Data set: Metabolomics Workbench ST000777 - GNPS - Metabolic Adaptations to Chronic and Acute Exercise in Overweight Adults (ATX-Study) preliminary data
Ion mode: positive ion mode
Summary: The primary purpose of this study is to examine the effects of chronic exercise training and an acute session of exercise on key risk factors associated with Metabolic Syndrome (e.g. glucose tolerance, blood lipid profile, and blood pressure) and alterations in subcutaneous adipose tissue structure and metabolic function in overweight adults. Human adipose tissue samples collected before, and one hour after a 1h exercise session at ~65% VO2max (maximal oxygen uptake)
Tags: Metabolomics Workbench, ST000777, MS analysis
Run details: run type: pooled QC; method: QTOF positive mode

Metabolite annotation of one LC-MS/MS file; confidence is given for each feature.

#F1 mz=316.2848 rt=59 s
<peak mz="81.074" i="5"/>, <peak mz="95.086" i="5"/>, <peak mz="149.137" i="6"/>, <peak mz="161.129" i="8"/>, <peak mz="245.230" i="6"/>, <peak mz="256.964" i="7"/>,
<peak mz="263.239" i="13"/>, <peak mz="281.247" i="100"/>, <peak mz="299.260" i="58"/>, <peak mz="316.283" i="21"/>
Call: Likely formula C18H34O3 ([M+NH4]+, ion C18H38NO3+).
Assigned peaks: 95.086: C7H11+ | 281.247: C18H33O2+ (loss of H2O + NH3) | 299.260: C18H35O3+ (loss of NH3) | 316.283: precursor
Possible structures for C18H34O3 [M+NH4]+ (probability): 0.19 10-Oxooctadecanoic acid, CCCCCCCCC(=O)CCCCCCCCC(=O)O | 0.13 FA 18:1+1O, CCCCCCCCC1OC1CCCCCCCC(=O)O | 0.10 9-Oxooctadecanoic acid, CCCCCCCCCC(=O)CCCCCCCC(=O)O | 0.03 8-oxo-octadecanoic acid, CCCCCCCCCCC(=O)CCCCCCC(=O)O | 0.03 12-Oxooctadecanoic acid, CCCCCCC(=O)CCCCCCCCCCC(=O)O | 0.52 other

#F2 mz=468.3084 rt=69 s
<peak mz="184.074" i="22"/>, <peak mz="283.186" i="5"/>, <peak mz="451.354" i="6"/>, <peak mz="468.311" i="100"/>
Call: Composition C22H47NO7P+; not identified further. Class: Glycerophospholipids.
Assigned peaks: 184.074: C5H15NO4P+ | 468.311: precursor

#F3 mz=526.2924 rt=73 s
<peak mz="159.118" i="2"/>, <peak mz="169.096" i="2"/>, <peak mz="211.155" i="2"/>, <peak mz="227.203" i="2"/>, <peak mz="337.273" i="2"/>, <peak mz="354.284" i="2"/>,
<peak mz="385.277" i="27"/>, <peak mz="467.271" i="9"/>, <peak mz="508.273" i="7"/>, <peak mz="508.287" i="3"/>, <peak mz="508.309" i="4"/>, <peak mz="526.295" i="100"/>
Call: [M+H]+ of LPE 22:6, C27H44NO7P (rule-based lipid annotation).
Assigned peaks: 159.118: C12H15+ | 337.273: C21H37O3+ | 385.277: C25H37O3+ | 508.287: C27H43NO6P+ (loss of H2O) | 526.295: precursor

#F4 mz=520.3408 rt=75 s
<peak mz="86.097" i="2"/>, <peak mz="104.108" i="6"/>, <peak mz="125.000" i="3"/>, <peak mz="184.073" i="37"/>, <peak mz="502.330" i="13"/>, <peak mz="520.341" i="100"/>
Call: Lipid: LPC 18:2 (C26H50NO7P, [M+H]+). The chain is known only by its carbons and double bonds.
Assigned peaks: 86.097: C5H12N+ | 104.108: C5H14NO+ | 125.000: C2H6O4P+ | 184.073: C5H15NO4P+ | 502.330: C26H49NO6P+ (loss of H2O) | 520.341: precursor

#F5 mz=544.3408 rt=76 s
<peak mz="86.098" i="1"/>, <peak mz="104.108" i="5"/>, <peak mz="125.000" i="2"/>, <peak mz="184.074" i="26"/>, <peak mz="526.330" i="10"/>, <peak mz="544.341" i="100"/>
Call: LPC 20:4, C28H50NO7P, [M+H]+; lysophosphatidylcholine by its class-specific fragments.
Assigned peaks: 104.108: C5H14NO+ | 125.000: C2H6O4P+ | 184.074: C5H15NO4P+ | 526.330: C28H49NO6P+ (loss of H2O) | 544.341: precursor

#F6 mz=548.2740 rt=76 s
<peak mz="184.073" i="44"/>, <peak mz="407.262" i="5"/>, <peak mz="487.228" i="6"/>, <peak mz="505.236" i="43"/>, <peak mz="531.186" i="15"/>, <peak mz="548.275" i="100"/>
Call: Composition C27H44NNaO7P+; not identified further. This ion alone may not settle the call.
Assigned peaks: 184.073: C9H12O4+• | 505.236: C25H39NaO7P+ (loss of C2H5N) | 548.275: precursor

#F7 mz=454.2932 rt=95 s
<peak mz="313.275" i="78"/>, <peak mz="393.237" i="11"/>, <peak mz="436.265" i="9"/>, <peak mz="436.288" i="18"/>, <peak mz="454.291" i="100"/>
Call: LPE 16:0, C21H44NO7P, [M+H]+; lysophosphatidylethanolamine by its class-specific fragments.
Assigned peaks: 313.275: C19H37O3+ | 454.291: precursor

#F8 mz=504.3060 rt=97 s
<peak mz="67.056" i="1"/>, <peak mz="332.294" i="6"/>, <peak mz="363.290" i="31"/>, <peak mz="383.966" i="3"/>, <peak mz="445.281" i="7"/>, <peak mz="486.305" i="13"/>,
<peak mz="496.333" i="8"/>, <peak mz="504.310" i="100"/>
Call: Fragments are those of a lysophosphatidylethanolamine. Mass fits LPE 20:3, C25H46NO7P, as [M+H]+.
Assigned peaks: 363.290: C23H39O3+ | 504.310: precursor
